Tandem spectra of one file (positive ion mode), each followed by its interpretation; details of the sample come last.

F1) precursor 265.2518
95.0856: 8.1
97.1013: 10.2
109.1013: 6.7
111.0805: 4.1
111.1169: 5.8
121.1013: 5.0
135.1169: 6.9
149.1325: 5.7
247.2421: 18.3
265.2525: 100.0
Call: Ion formula C18H33O+; adduct and structure open. Class: Fatty Acyls. (p = 1.00). Observed at 2332 s.
Annotated peaks: 95.0856 = C7H11+; 97.1013 = C7H13+; 109.1013 = C8H13+; 111.0805 = C7H11O+; 111.1169 = C8H15+; 121.1013 = C9H13+; 135.1169 = C10H15+; 149.1325 = C11H17+; 247.2421 = C18H31+; 265.2525 = precursor

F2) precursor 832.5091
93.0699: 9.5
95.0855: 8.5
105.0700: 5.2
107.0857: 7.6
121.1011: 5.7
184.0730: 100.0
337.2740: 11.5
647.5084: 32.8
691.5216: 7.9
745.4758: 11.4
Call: Likely formula C46H74NO10P ([M+H]+, ion C46H75NO10P+). (p = 0.90). Observed at 2342 s.
Annotated peaks: 93.0699 = C7H9+; 95.0855 = C7H11+; 105.0700 = C8H9+; 107.0857 = C8H11+; 121.1011 = C9H13+; 184.0730 = C5H15NO4P+; 337.2740 = C21H37O3+; 691.5216 = C45H72O3P+

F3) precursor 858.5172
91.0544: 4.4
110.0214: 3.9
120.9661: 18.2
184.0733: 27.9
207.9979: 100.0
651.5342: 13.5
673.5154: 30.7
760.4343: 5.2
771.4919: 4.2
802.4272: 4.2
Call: Likely formula C46H78NO10P ([M+Na]+, ion C46H78NNaO10P+). Class: Glycerophospholipids. (p = 0.96). Observed at 2345 s.
Annotated peaks: 91.0544 = C7H7+; 207.9979 = C3H8NNaO6P+; 771.4919 = C43H73NaO8P+

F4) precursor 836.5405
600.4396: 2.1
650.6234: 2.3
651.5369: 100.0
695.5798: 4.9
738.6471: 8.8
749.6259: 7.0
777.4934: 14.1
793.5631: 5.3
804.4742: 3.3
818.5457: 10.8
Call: PS 40:6, C46H78NO10P, [M+H]+; phosphatidylserine by its class-specific fragments. Observed at 2349 s.
Annotated peaks: 651.5369 = C43H71O4+; 777.4934 = C43H72NO9P+•

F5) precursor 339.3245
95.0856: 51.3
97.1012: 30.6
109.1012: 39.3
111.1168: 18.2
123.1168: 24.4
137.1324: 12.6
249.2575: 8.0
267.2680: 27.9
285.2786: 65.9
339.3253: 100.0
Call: Ion formula C22H43O2+; adduct and structure open. (p = 0.98). Observed at 2355 s.
Annotated peaks: 95.0856 = C7H11+; 97.1012 = C7H13+; 109.1012 = C8H13+; 111.1168 = C8H15+; 123.1168 = C9H15+; 137.1324 = C10H17+; 249.2575 = C18H33+; 267.2680 = C18H35O+; 285.2786 = C18H37O2+; 339.3253 = precursor

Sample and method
Organism or sample type: Mus musculus
MS platform: LTQ Orbitrap Velos
Study design: Lipidomics of C57BL/6J mouse cortex after infection with wild-type West Nile virus, an E218A mutant, or mock inoculation with PBS. Samples were collected at 1, 2, 4 and 6 days after infection with 5 mice per group.
This injection: strain: C57BL/6J; method: LC-MS/MS lipidomics, positive mode, C18 150 mm; extract: MPLEx chloroform/methanol, lipid phase; material: brain cortex; time: 6 days; treatment: West Nile virus E218A mutant
Title: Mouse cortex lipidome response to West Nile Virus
Keywords: omics, lipidomics, WNV
Accession: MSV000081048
